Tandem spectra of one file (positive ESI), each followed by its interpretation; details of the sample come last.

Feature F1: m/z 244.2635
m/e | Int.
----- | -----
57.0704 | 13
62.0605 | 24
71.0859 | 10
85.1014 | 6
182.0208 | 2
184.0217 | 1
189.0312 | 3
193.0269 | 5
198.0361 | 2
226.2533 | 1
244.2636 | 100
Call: C15H34NO+; most likely C15H33NO as [M+H]+. No structure assigned. (p = 0.97). Retention 3.7 min.
Structure candidates for C15H33NO [M+H]+, most likely first: 2-(tridecan-2-ylamino)ethanol, CCCCCCCCCCCC(C)NCCO (0.15); other (0.85)
Peaks: m/z 57.0704 C4H9+; m/z 62.0605 C2H8NO+; m/z 71.0859 C5H11+; m/z 85.1014 C6H13+; m/z 244.2636 C15H34NO+ precursor

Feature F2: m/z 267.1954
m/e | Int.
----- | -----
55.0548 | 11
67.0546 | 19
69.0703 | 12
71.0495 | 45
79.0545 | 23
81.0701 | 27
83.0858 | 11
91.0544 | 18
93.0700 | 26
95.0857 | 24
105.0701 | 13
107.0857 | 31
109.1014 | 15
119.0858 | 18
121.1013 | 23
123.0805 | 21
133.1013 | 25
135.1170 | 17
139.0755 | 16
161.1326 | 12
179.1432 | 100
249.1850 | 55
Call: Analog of FA 18:3;O; mass difference -28.0313, -C2H4. Likely C16H26O3, observed as [M+H]+. Reads as C2H4 fewer (chain two carbons shorter). The formula is firmer than the structure. Retention 4.0 min.
Peaks: m/z 55.0548 C4H7+; m/z 67.0546 C5H7+; m/z 69.0703 C5H9+; m/z 71.0495 C4H7O+; m/z 79.0545 C6H7+; m/z 81.0701 C6H9+; m/z 83.0858 C6H11+; m/z 91.0544 C7H7+; m/z 93.0700 C7H9+; m/z 95.0857 C7H11+; m/z 105.0701 C8H9+; m/z 107.0857 C8H11+; m/z 109.1014 C8H13+; m/z 119.0858 C9H11+; m/z 121.1013 C9H13+; m/z 123.0805 C8H11O+; m/z 133.1013 C10H13+; m/z 135.1170 C10H15+; m/z 161.1326 C12H17+; m/z 179.1432 C12H19O+ (loss of C4H8O2); m/z 249.1850 C16H25O2+ (loss of H2O)

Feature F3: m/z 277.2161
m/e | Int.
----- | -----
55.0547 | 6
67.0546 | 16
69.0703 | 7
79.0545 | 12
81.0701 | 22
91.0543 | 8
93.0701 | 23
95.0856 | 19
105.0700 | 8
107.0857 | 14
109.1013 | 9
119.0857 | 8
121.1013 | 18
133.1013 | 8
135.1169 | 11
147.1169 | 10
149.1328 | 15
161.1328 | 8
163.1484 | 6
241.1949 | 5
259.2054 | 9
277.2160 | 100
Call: The ion is C18H29O2+. (p = 1.00). Retention 3.7 min.
Peaks: m/z 55.0547 C4H7+; m/z 67.0546 C5H7+; m/z 69.0703 C5H9+; m/z 79.0545 C6H7+; m/z 81.0701 C6H9+; m/z 91.0543 C7H7+; m/z 93.0701 C7H9+; m/z 95.0856 C7H11+; m/z 105.0700 C8H9+; m/z 107.0857 C8H11+; m/z 109.1013 C8H13+; m/z 119.0857 C9H11+; m/z 121.1013 C9H13+; m/z 133.1013 C10H13+; m/z 135.1169 C10H15+; m/z 147.1169 C11H15+; m/z 149.1328 C11H17+; m/z 161.1328 C12H17+; m/z 163.1484 C12H19+; m/z 241.1949 C18H25+ (loss of 2 H2O); m/z 259.2054 C18H27O+ (loss of H2O); m/z 277.2160 C18H29O2+ precursor

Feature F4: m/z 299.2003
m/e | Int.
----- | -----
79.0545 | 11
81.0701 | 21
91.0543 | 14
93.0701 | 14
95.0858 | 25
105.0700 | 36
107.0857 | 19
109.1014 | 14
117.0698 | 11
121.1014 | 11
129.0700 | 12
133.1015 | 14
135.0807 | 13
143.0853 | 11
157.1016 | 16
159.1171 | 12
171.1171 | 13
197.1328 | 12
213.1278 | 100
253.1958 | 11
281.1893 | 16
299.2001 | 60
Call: The ion is C20H27O2+. (p = 1.00). Retention 3.9 min.
Structure candidates for C20H28O3 [M+H-H2O]+, most likely first: Cafestol, CC12CCc3occc3C1CCC13CC(CCC12)C(O)(CO)C3 (0.20); CC(C)c1ccc2c(c1)C(O)CC1C(C)(C(=O)O)CCCC21C (0.03); other (0.77)
Peaks: m/z 79.0545 C6H7+; m/z 81.0701 C6H9+; m/z 91.0543 C7H7+; m/z 93.0701 C7H9+; m/z 95.0858 C7H11+; m/z 105.0700 C8H9+; m/z 107.0857 C8H11+; m/z 109.1014 C8H13+; m/z 117.0698 C9H9+; m/z 121.1014 C9H13+; m/z 129.0700 C10H9+; m/z 133.1015 C10H13+; m/z 135.0807 C9H11O+; m/z 143.0853 C11H11+; m/z 157.1016 C12H13+; m/z 159.1171 C12H15+; m/z 171.1171 C13H15+; m/z 197.1328 C15H17+; m/z 213.1278 C15H17O+ (loss of C5H10O); m/z 253.1958 C19H25+ (loss of CH2O2); m/z 281.1893 C20H25O+ (loss of H2O); m/z 299.2001 C20H27O2+ precursor

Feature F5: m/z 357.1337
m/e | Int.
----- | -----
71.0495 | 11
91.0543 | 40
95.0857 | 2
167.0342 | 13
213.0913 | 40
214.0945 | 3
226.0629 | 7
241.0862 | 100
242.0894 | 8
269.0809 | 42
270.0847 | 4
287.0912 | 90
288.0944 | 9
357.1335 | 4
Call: C20H21O6+; most likely C20H20O6 as [M+H]+. No structure assigned. Likely class: Flavonoids. (p = 0.99). Retention 3.7 min.
Structure candidates for C20H20O6 [M+H]+, most likely first: CCCC(=O)OC1C(=O)c2c(O)cc(OC)cc2OC1c1ccccc1 (in silico) (0.10); COc1cc(O)c2c(c1)OC(c1ccccc1)C(OC(=O)C(C)C)C2=O (in silico) (0.08); other (0.82)
Peaks: m/z 71.0495 C4H7O+; m/z 91.0543 C7H7+; m/z 167.0342 C8H7O4+; m/z 213.0913 C14H13O2+; m/z 241.0862 C15H13O3+; m/z 269.0809 C16H13O4+ (loss of C4H8O2); m/z 287.0912 C16H15O5+ (loss of C4H6O); m/z 357.1335 C20H21O6+ precursor

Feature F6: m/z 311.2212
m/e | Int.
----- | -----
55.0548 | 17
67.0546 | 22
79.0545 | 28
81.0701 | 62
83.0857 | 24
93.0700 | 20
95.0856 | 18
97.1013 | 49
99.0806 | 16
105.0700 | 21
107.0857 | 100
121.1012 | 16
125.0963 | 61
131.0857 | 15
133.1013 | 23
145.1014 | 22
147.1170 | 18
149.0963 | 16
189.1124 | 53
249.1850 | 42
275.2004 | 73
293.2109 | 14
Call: The ion is C18H31O4+. Likely class: Fatty Acyls. (p = 1.00). Retention 3.8 min.
Peaks: m/z 55.0548 C4H7+; m/z 67.0546 C5H7+; m/z 79.0545 C6H7+; m/z 81.0701 C6H9+; m/z 83.0857 C6H11+; m/z 93.0700 C7H9+; m/z 95.0856 C7H11+; m/z 97.1013 C7H13+; m/z 99.0806 C6H11O+; m/z 105.0700 C8H9+; m/z 107.0857 C8H11+; m/z 121.1012 C9H13+; m/z 125.0963 C8H13O+; m/z 131.0857 C10H11+; m/z 133.1013 C10H13+; m/z 145.1014 C11H13+; m/z 147.1170 C11H15+; m/z 149.0963 C10H13O+; m/z 189.1124 C9H17O4+; m/z 249.1850 C16H25O2+ (loss of C2H6O2); m/z 275.2004 C18H27O2+ (loss of 2 H2O); m/z 293.2109 C18H29O3+ (loss of H2O)

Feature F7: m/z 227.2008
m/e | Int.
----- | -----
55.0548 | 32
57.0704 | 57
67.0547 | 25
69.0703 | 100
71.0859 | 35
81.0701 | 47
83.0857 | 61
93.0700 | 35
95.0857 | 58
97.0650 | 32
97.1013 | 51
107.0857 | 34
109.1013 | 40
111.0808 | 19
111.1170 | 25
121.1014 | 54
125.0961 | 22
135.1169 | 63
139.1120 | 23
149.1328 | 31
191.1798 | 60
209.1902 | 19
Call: The ion is C14H27O2+. (p = 1.00). Retention 3.8 min.
Peaks: m/z 55.0548 C4H7+; m/z 57.0704 C4H9+; m/z 67.0547 C5H7+; m/z 69.0703 C5H9+; m/z 71.0859 C5H11+; m/z 81.0701 C6H9+; m/z 83.0857 C6H11+; m/z 93.0700 C7H9+; m/z 95.0857 C7H11+; m/z 97.0650 C6H9O+; m/z 97.1013 C7H13+; m/z 107.0857 C8H11+; m/z 109.1013 C8H13+; m/z 111.0808 C7H11O+; m/z 111.1170 C8H15+; m/z 121.1014 C9H13+; m/z 125.0961 C8H13O+; m/z 139.1120 C9H15O+ (loss of C5H12O); m/z 149.1328 C11H17+ (loss of C3H10O2); m/z 191.1798 C14H23+ (loss of 2 H2O); m/z 209.1902 C14H25O+ (loss of H2O)

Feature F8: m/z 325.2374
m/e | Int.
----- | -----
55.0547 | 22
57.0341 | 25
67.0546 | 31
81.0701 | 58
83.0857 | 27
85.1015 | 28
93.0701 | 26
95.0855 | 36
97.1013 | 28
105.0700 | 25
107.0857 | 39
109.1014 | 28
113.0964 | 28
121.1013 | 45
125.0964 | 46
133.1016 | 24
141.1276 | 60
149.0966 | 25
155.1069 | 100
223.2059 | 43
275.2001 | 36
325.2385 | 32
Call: The ion is C19H33O4+. (p = 0.99). Retention 4.0 min.
Peaks: m/z 55.0547 C4H7+; m/z 57.0341 C3H5O+; m/z 67.0546 C5H7+; m/z 81.0701 C6H9+; m/z 83.0857 C6H11+; m/z 85.1015 C6H13+; m/z 93.0701 C7H9+; m/z 95.0855 C7H11+; m/z 97.1013 C7H13+; m/z 105.0700 C8H9+; m/z 107.0857 C8H11+; m/z 109.1014 C8H13+; m/z 113.0964 C7H13O+; m/z 121.1013 C9H13+; m/z 125.0964 C8H13O+; m/z 133.1016 C10H13+; m/z 141.1276 C9H17O+; m/z 149.0966 C10H13O+; m/z 155.1069 C9H15O2+; m/z 223.2059 C15H27O+; m/z 275.2001 C18H27O2+ (loss of CH6O2); m/z 325.2385 C19H33O4+ precursor

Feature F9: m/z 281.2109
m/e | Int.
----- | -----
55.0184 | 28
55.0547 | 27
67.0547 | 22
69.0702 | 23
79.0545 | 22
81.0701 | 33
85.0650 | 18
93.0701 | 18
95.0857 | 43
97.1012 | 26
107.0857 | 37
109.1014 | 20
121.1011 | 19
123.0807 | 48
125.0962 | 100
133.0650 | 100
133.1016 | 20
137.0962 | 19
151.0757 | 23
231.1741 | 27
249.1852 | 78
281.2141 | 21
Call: The ion is C17H29O3+. (p = 1.00). Retention 4.0 min.
Peaks: m/z 55.0184 C3H3O+; m/z 55.0547 C4H7+; m/z 67.0547 C5H7+; m/z 69.0702 C5H9+; m/z 79.0545 C6H7+; m/z 81.0701 C6H9+; m/z 85.0650 C5H9O+; m/z 93.0701 C7H9+; m/z 95.0857 C7H11+; m/z 97.1012 C7H13+; m/z 107.0857 C8H11+; m/z 109.1014 C8H13+; m/z 121.1011 C9H13+; m/z 123.0807 C8H11O+; m/z 125.0962 C8H13O+; m/z 133.0650 C9H9O+; m/z 133.1016 C10H13+; m/z 137.0962 C9H13O+; m/z 151.0757 C9H11O2+; m/z 231.1741 C16H23O+ (loss of CH6O2); m/z 249.1852 C16H25O2+ (loss of CH4O); m/z 281.2141 C17H29O3+ precursor

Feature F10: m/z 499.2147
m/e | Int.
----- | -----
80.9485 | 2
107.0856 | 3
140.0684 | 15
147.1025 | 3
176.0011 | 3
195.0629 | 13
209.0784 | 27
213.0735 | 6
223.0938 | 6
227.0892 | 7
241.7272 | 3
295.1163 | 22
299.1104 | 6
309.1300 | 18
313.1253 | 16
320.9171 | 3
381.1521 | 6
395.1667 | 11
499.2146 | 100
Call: C22H36NaO11+; most likely C22H36O11 as [M+Na]+. No structure assigned. (p = 0.96). Retention 3.6 min.
Peaks: m/z 107.0856 C8H11+; m/z 147.1025 C7H15O3+; m/z 195.0629 C8H12NaO4+; m/z 209.0784 C9H14NaO4+; m/z 213.0735 C8H14NaO5+; m/z 223.0938 C10H16NaO4+; m/z 227.0892 C9H16NaO5+; m/z 295.1163 C13H20NaO6+; m/z 299.1104 C12H20NaO7+; m/z 309.1300 C14H22NaO6+; m/z 313.1253 C13H22NaO7+; m/z 381.1521 C17H26NaO8+; m/z 395.1667 C18H28NaO8+; m/z 499.2146 C22H36NaO11+ precursor

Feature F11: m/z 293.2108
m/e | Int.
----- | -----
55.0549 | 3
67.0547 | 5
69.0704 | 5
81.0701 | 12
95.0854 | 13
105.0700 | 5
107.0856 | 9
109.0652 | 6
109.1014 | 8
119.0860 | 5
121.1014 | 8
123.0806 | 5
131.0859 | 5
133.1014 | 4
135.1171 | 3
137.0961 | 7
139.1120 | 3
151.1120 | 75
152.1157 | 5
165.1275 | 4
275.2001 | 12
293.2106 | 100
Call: The ion is C18H29O3+. (p = 1.00). Retention 4.0 min.
Peaks: m/z 67.0547 C5H7+; m/z 69.0704 C5H9+; m/z 81.0701 C6H9+; m/z 95.0854 C7H11+; m/z 105.0700 C8H9+; m/z 107.0856 C8H11+; m/z 109.0652 C7H9O+; m/z 109.1014 C8H13+; m/z 119.0860 C9H11+; m/z 121.1014 C9H13+; m/z 123.0806 C8H11O+; m/z 131.0859 C10H11+; m/z 133.1014 C10H13+; m/z 137.0961 C9H13O+; m/z 151.1120 C10H15O+; m/z 165.1275 C11H17O+; m/z 275.2001 C18H27O2+ (loss of H2O); m/z 293.2106 C18H29O3+ precursor

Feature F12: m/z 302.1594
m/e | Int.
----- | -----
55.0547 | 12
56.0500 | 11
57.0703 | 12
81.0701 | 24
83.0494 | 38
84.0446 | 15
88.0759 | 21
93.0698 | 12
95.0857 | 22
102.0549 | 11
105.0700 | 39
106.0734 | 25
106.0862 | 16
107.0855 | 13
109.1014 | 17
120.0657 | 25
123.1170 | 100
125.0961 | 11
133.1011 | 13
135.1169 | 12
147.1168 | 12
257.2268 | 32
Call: The ion is C14H24NO6+. (p = 0.96). Retention 3.9 min.
Peaks: m/z 55.0547 C4H7+; m/z 56.0500 C3H6N+; m/z 57.0703 C4H9+; m/z 81.0701 C6H9+; m/z 83.0494 C5H7O+; m/z 84.0446 C4H6NO+; m/z 88.0759 C4H10NO+; m/z 93.0698 C7H9+; m/z 95.0857 C7H11+; m/z 102.0549 C4H8NO2+; m/z 105.0700 C8H9+; m/z 106.0862 C4H12NO2+; m/z 107.0855 C8H11+; m/z 109.1014 C8H13+; m/z 120.0657 C4H10NO3+; m/z 123.1170 C9H15+; m/z 125.0961 C8H13O+; m/z 133.1011 C10H13+; m/z 135.1169 C10H15+; m/z 147.1168 C11H15+

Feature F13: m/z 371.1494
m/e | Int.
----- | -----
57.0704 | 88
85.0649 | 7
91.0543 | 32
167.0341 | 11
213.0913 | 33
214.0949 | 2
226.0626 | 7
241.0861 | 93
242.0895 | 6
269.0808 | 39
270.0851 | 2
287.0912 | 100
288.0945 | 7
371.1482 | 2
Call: The ion is C21H23O6+. Likely class: Flavonoids. (p = 0.99). Retention 3.9 min.
Peaks: m/z 57.0704 C4H9+; m/z 85.0649 C5H9O+; m/z 91.0543 C7H7+; m/z 167.0341 C8H7O4+; m/z 213.0913 C14H13O2+; m/z 241.0861 C15H13O3+; m/z 269.0808 C16H13O4+; m/z 287.0912 C16H15O5+ (loss of C5H8O); m/z 371.1482 C21H23O6+ precursor

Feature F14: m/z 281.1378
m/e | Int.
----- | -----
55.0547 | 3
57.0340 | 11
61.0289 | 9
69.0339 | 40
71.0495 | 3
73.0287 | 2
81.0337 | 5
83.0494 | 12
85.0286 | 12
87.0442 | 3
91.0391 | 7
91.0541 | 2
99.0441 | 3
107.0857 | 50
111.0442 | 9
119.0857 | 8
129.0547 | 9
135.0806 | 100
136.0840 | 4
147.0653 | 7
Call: The ion is C15H21O5+. (p = 1.00). Retention 3.9 min.
Structure candidates for C15H22O6 [M+H-H2O]+, most likely first: Cc1ccc(C2OC(CO)C(O)C(C(O)CO)O2)cc1C (0.27); Cc1ccc(C2OCC(O)C(C(O)C(O)CO)O2)cc1C (0.09); Cc1ccc(C2OCC(O)C(C(O)C(O)CO)O2)c(C)c1 (0.07); other (0.57)
Peaks: m/z 57.0340 C3H5O+; m/z 61.0289 C2H5O2+; m/z 69.0339 C4H5O+; m/z 81.0337 C5H5O+; m/z 83.0494 C5H7O+; m/z 85.0286 C4H5O2+; m/z 91.0391 C3H7O3+; m/z 107.0857 C8H11+; m/z 111.0442 C6H7O2+; m/z 119.0857 C9H11+; m/z 129.0547 C6H9O3+; m/z 135.0806 C9H11O+; m/z 147.0653 C6H11O4+

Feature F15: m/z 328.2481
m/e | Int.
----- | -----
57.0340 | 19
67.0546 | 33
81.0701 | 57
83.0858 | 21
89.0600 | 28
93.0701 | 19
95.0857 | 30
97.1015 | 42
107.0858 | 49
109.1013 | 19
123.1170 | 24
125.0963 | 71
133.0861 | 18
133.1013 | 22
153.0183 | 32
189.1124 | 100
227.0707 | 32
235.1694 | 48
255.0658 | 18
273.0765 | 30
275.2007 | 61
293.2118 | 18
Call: C18H34NO4+; most likely C18H30O4 as [M+NH4]+. No structure assigned. (p = 0.91). Retention 3.8 min.
Peaks: m/z 57.0340 C3H5O+; m/z 67.0546 C5H7+; m/z 81.0701 C6H9+; m/z 83.0858 C6H11+; m/z 93.0701 C7H9+; m/z 95.0857 C7H11+; m/z 97.1015 C7H13+; m/z 107.0858 C8H11+; m/z 109.1013 C8H13+; m/z 123.1170 C9H15+; m/z 125.0963 C8H13O+; m/z 133.1013 C10H13+; m/z 189.1124 C9H17O4+; m/z 235.1694 C15H23O2+ (loss of C3H11NO2); m/z 275.2007 C18H27O2+ (loss of 2 H2O + NH3); m/z 293.2118 C18H29O3+ (loss of H2O + NH3)

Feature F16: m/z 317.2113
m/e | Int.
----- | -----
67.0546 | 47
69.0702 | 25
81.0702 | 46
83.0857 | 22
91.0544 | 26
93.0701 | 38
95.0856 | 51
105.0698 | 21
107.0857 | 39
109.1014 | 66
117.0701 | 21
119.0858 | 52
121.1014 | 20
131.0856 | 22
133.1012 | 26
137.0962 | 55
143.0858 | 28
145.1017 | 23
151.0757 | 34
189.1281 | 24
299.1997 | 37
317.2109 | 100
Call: C20H29O3+; most likely C20H28O3 as [M+H]+. No structure assigned. (p = 0.76). Retention 3.8 min.
Structure candidates for C20H28O3 [M+H]+, most likely first: hydroxyretinoate, CC(C=CC1=C(C)C(O)CCC1(C)C)=CC=CC(C)=CC(=O)O (0.18); CC(C=CC1=C(C)C(=O)C(O)CC1(C)C)=CC=CC(C)=CCO (0.07); CC(C=CC=C(C)C=CC(=O)C1(C)CC(O)CC1(C)C)=CC=O (0.05); CC(C=CC=C(C)C=CC12OC1(C)CC(O)CC2(C)C)=CC=O (in silico) (0.03); other (0.67)
Peaks: m/z 67.0546 C5H7+; m/z 69.0702 C5H9+; m/z 81.0702 C6H9+; m/z 83.0857 C6H11+; m/z 91.0544 C7H7+; m/z 93.0701 C7H9+; m/z 95.0856 C7H11+; m/z 105.0698 C8H9+; m/z 107.0857 C8H11+; m/z 109.1014 C8H13+; m/z 117.0701 C9H9+; m/z 119.0858 C9H11+; m/z 121.1014 C9H13+; m/z 131.0856 C10H11+; m/z 133.1012 C10H13+; m/z 137.0962 C9H13O+; m/z 143.0858 C11H11+; m/z 145.1017 C11H13+; m/z 151.0757 C9H11O2+; m/z 189.1281 C13H17O+; m/z 299.1997 C20H27O2+ (loss of H2O); m/z 317.2109 C20H29O3+ precursor

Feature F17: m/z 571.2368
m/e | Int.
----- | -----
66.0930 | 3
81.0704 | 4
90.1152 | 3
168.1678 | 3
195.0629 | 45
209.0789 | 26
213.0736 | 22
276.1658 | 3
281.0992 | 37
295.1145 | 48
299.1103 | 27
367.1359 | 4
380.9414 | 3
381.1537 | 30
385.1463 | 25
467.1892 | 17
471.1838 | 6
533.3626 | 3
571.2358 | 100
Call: C25H40NaO13+; most likely C25H40O13 as [M+Na]+. No structure assigned. Likely class: Carboxylic acids and derivatives. (p = 0.99). Retention 3.7 min.
Structure candidates for C25H40O13 [M+Na]+, most likely first: COC(=O)CC(C)OC(=O)CC(C)OC(=O)CC(C)OC(=O)CC(C)OC(=O)CC(C)OC(=O)CC(C)O (in silico) (0.18); CCC(O)C(=O)OC(CC)C(=O)OC(CC)C(=O)OC(CC)C(=O)OC(CC)C(=O)OC(CC)C(=O)OC (0.04); other (0.78)
Peaks: m/z 81.0704 C6H9+; m/z 195.0629 C8H12NaO4+; m/z 209.0789 C9H14NaO4+; m/z 213.0736 C8H14NaO5+; m/z 281.0992 C12H18NaO6+; m/z 295.1145 C13H20NaO6+; m/z 299.1103 C12H20NaO7+; m/z 367.1359 C16H24NaO8+; m/z 385.1463 C16H26NaO9+; m/z 471.1838 C20H32NaO11+; m/z 571.2358 C25H40NaO13+ precursor

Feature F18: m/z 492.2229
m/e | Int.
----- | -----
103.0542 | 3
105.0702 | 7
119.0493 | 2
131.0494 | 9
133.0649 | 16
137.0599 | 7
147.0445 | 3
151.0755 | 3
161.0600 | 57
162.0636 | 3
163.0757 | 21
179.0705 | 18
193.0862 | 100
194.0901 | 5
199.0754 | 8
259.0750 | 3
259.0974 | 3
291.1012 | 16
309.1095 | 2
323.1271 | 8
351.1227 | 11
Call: C25H34NO9+; most likely C25H30O9 as [M+NH4]+. No structure assigned. Likely class: Phenols. (p = 0.99). Retention 3.7 min.
Structure candidates for C25H30O9 [M+NH4]+, most likely first: COCC=Cc1ccc(OC(COC(C)=O)C(OC(C)=O)c2ccc(O)c(OC)c2)c(OC)c1 (in silico) (0.09); COc1cc(C(OC)C(COC(C)=O)Oc2ccc(C=CCOC(C)=O)cc2OC)ccc1O (in silico) (0.08); other (0.83)
Peaks: m/z 105.0702 C8H9+; m/z 131.0494 C9H7O+; m/z 133.0649 C9H9O+; m/z 137.0599 C8H9O2+; m/z 161.0600 C10H9O2+; m/z 163.0757 C10H11O2+; m/z 179.0705 C10H11O3+; m/z 193.0862 C11H13O3+; m/z 199.0754 C13H11O2+

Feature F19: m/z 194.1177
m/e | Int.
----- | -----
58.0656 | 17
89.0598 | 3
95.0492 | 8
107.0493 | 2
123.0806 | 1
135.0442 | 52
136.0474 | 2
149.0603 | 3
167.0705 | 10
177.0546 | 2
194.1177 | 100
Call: The ion is C11H16NO2+. (p = 0.97). Retention 3.9 min.
Peaks: m/z 58.0656 C3H8N+; m/z 95.0492 C6H7O+ (loss of C5H9NO); m/z 135.0442 C8H7O2+ (loss of C3H9N); m/z 149.0603 C9H9O2+ (loss of C2H7N); m/z 194.1177 C11H16NO2+ precursor

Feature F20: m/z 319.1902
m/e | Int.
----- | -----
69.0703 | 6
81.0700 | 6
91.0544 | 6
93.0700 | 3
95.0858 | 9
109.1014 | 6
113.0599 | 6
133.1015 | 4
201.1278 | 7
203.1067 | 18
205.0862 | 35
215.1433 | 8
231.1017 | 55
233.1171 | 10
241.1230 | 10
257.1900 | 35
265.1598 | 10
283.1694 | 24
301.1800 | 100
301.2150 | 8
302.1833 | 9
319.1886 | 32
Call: C19H27O4+; most likely C19H26O4 as [M+H]+. No structure assigned. (p = 0.93). Retention 3.7 min.
Peaks: m/z 69.0703 C5H9+; m/z 81.0700 C6H9+; m/z 91.0544 C7H7+; m/z 95.0858 C7H11+; m/z 109.1014 C8H13+; m/z 113.0599 C6H9O2+; m/z 201.1278 C14H17O+; m/z 203.1067 C13H15O2+; m/z 205.0862 C12H13O3+; m/z 215.1433 C15H19O+; m/z 231.1017 C14H15O3+ (loss of C5H12O); m/z 233.1171 C14H17O3+ (loss of C5H10O); m/z 241.1230 C16H17O2+ (loss of C3H10O2); m/z 257.1900 C18H25O+ (loss of CH2O3); m/z 265.1598 C19H21O+ (loss of 3 H2O); m/z 283.1694 C19H23O2+ (loss of 2 H2O); m/z 301.1800 C19H25O3+ (loss of H2O); m/z 319.1886 C19H27O4+ precursor

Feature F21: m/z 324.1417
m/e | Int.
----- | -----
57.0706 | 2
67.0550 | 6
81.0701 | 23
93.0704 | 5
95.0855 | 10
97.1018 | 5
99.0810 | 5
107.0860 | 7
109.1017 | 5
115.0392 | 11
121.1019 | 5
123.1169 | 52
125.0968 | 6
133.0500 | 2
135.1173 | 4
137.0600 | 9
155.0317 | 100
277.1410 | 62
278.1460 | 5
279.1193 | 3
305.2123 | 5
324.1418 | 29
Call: C14H23NNaO6+; most likely C14H23NO6 as [M+Na]+. No structure assigned. Likely class: Fatty Acyls. (p = 0.94). Retention 3.9 min.
Peaks: m/z 67.0550 C5H7+; m/z 81.0701 C6H9+; m/z 93.0704 C7H9+; m/z 95.0855 C7H11+; m/z 97.1018 C7H13+; m/z 99.0810 C6H11O+; m/z 107.0860 C8H11+; m/z 109.1017 C8H13+; m/z 115.0392 C5H7O3+; m/z 121.1019 C9H13+; m/z 123.1169 C9H15+; m/z 125.0968 C8H13O+; m/z 135.1173 C10H15+; m/z 137.0600 C8H9O2+; m/z 155.0317 C5H8NaO4+; m/z 324.1418 C14H23NNaO6+ precursor

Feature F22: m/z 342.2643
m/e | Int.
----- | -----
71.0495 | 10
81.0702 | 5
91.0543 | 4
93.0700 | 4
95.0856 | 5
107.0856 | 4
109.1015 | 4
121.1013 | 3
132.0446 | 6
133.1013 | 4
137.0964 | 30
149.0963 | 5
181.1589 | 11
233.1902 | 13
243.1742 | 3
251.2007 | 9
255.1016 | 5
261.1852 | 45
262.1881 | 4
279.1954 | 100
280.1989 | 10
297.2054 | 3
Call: C19H36NO4+; most likely C19H32O4 as [M+NH4]+. No structure assigned. (p = 0.97). Retention 3.8 min.
Peaks: m/z 71.0495 C4H7O+; m/z 81.0702 C6H9+; m/z 95.0856 C7H11+; m/z 137.0964 C9H13O+; m/z 149.0963 C10H13O+; m/z 181.1589 C12H21O+; m/z 233.1902 C16H25O+; m/z 251.2007 C16H27O2+ (loss of C3H9NO2); m/z 261.1852 C17H25O2+ (loss of C2H11NO2); m/z 279.1954 C17H27O3+ (loss of C2H9NO)

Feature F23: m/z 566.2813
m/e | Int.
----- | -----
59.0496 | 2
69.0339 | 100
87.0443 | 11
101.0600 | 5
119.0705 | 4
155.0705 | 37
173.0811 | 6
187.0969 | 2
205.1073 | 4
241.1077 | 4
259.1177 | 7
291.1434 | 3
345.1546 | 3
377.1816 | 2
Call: C25H44NO13+; most likely C25H40O13 as [M+NH4]+. No structure assigned. Likely class: Carboxylic acids and derivatives. (p = 0.99). Retention 3.7 min.
Structure candidates for C25H40O13 [M+NH4]+, most likely first: COC(=O)CC(C)OC(=O)CC(C)OC(=O)CC(C)OC(=O)CC(C)OC(=O)CC(C)OC(=O)CC(C)O (in silico) (0.20); other (0.80)
Peaks: m/z 69.0339 C4H5O+; m/z 87.0443 C4H7O2+; m/z 101.0600 C5H9O2+; m/z 155.0705 C8H11O3+; m/z 173.0811 C8H13O4+; m/z 259.1177 C12H19O6+

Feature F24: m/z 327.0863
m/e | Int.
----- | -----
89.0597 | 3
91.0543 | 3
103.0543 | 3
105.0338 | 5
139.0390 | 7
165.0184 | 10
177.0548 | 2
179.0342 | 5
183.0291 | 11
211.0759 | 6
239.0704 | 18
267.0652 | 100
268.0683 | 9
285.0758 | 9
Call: C18H15O6+; most likely C18H14O6 as [M+H]+. No structure assigned. (p = 0.71). Retention 3.6 min.
Peaks: m/z 105.0338 C7H5O+; m/z 139.0390 C7H7O3+; m/z 165.0184 C8H5O4+; m/z 179.0342 C9H7O4+; m/z 183.0291 C8H7O5+; m/z 211.0759 C14H11O2+; m/z 239.0704 C15H11O3+ (loss of C3H4O3); m/z 267.0652 C16H11O4+ (loss of C2H4O2); m/z 285.0758 C16H13O5+ (loss of C2H2O)

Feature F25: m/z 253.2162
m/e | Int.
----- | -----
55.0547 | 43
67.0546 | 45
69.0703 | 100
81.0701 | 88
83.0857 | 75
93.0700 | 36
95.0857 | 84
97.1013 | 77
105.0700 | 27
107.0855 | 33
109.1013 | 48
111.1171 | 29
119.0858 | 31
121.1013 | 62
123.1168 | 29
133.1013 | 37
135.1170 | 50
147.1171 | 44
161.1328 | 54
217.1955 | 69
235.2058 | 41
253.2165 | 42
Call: The ion is C16H29O2+. Likely class: Fatty Acyls. (p = 1.00). Retention 3.7 min.
Peaks: m/z 55.0547 C4H7+; m/z 67.0546 C5H7+; m/z 69.0703 C5H9+; m/z 81.0701 C6H9+; m/z 83.0857 C6H11+; m/z 93.0700 C7H9+; m/z 95.0857 C7H11+; m/z 97.1013 C7H13+; m/z 105.0700 C8H9+; m/z 107.0855 C8H11+; m/z 109.1013 C8H13+; m/z 111.1171 C8H15+; m/z 119.0858 C9H11+; m/z 121.1013 C9H13+; m/z 123.1168 C9H15+; m/z 133.1013 C10H13+; m/z 135.1170 C10H15+; m/z 217.1955 C16H25+ (loss of 2 H2O); m/z 235.2058 C16H27O+ (loss of H2O); m/z 253.2165 C16H29O2+ precursor

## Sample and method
Source given for the study: environmental samples
MS platform: Q Exactive
Preparation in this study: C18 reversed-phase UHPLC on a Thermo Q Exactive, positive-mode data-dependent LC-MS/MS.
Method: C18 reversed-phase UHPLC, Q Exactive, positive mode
Project: EMP 500 Metabolomics
